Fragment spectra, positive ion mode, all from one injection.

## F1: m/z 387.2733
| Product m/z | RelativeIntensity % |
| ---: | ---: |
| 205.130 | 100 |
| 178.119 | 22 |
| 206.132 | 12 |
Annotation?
Ion formula C20H36N4NaO2+; adduct and structure open. Confidence 0.98. RT 212 s.
Peak assignments: 205.130 C10H18N2NaO+

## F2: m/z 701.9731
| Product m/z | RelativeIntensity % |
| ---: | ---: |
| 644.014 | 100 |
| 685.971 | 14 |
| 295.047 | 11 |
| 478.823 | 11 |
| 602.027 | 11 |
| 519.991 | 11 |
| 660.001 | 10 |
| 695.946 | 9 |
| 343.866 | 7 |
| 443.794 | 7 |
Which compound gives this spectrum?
Formula C20H23BrFNO18 ([M+K]+), rings plus double bonds: 9. No structure assigned. RT 83 s.
Peak assignments: 644.014 C20H23BrNO18+; 443.794 C2BrKNO18+

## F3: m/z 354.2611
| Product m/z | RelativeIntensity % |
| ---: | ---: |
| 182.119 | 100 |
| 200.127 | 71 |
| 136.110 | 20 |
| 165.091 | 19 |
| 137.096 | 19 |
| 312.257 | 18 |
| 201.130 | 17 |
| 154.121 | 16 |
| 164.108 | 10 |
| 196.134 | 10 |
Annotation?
Ion formula C20H36NO4+; adduct and structure open. Confidence 1.00. RT 368 s.
Peak assignments: 200.127 C10H18NO3+; 196.134 C11H18NO2+; 182.119 C10H16NO2+; 165.091 C10H13O2+; 164.108 C10H14NO+; 154.121 C9H16NO+; 137.096 C9H13O+

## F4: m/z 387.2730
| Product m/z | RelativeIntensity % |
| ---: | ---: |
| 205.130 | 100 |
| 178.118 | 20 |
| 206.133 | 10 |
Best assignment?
Ion formula C20H36N4NaO2+; adduct and structure open. Confidence 0.98. RT 211 s.
Peak assignments: 205.130 C10H18N2NaO+

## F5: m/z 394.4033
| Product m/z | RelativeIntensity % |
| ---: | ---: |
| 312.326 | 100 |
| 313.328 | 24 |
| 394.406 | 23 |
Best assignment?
Likely formula C26H51NO ([M+H]+, ion C26H52NO+). Class: Fatty Acyls. Confidence 0.92. RT 559 s.
Peak assignments: 394.406 C26H52NO+ (precursor); 312.326 C20H42NO+
Candidates for C26H51NO [M+H]+, with the chance of each: CCCCCCCCCCCCCCCCCCCC(=O)NC1CCCCC1 (in silico), p=17%; none of these, p=83%

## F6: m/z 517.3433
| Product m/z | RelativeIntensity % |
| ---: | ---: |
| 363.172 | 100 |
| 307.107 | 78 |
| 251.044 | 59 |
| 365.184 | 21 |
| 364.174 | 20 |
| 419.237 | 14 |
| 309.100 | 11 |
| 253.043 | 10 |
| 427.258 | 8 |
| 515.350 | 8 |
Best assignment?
Likely formula C31H49O4P ([M+H]+, ion C31H50O4P+). Confidence 0.91. RT 535 s.
Peak assignments: 419.237 C24H36O4P+; 365.184 C20H30O4P+; 363.172 C20H28O4P+; 307.107 C16H20O4P+
Candidates for C31H49O4P [M+H]+, with the chance of each: CC(C)OP(=O)(Oc1ccc(C(C)(C)C)cc1C(C)(C)C)Oc1ccc(C(C)(C)C)cc1C(C)(C)C (in silico), p=14%; CCCOP(=O)(Oc1ccc(C(C)(C)C)cc1C(C)(C)C)Oc1ccc(C(C)(C)C)cc1C(C)(C)C (in silico), p=6%; none of these, p=80%

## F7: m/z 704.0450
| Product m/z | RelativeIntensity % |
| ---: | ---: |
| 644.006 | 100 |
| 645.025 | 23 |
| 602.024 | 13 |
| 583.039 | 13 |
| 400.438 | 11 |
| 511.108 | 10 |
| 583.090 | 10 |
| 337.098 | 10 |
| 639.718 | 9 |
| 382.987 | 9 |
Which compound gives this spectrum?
Best formula C19H21ClF3N3O20 as [M+H]+; not identified further. RT 312 s.
Peak assignments: 645.025 C17H20ClF2N2O20+; 583.090 C17H22F3N2O17+

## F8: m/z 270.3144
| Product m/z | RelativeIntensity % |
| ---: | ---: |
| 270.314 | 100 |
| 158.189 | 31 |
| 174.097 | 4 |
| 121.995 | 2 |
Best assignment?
Ion formula C18H40N+; adduct and structure open. Class: Organonitrogen compounds. Confidence 0.99. RT 345 s.
Peak assignments: 270.314 C18H40N+ (precursor); 158.189 C10H24N+

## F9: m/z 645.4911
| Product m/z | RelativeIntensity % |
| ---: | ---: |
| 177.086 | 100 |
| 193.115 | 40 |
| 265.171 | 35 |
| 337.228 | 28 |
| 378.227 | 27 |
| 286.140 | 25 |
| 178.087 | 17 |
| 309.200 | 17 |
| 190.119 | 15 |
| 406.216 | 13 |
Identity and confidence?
Unknown. RT 553 s.

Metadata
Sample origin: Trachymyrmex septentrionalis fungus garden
MS platform: maXis
Material: fungus garden
Method: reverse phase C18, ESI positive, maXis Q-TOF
Latitude and longitude as deposited: 34.92 N, 79.35 W
Extract: dichloromethane-methanol 2:1
Title: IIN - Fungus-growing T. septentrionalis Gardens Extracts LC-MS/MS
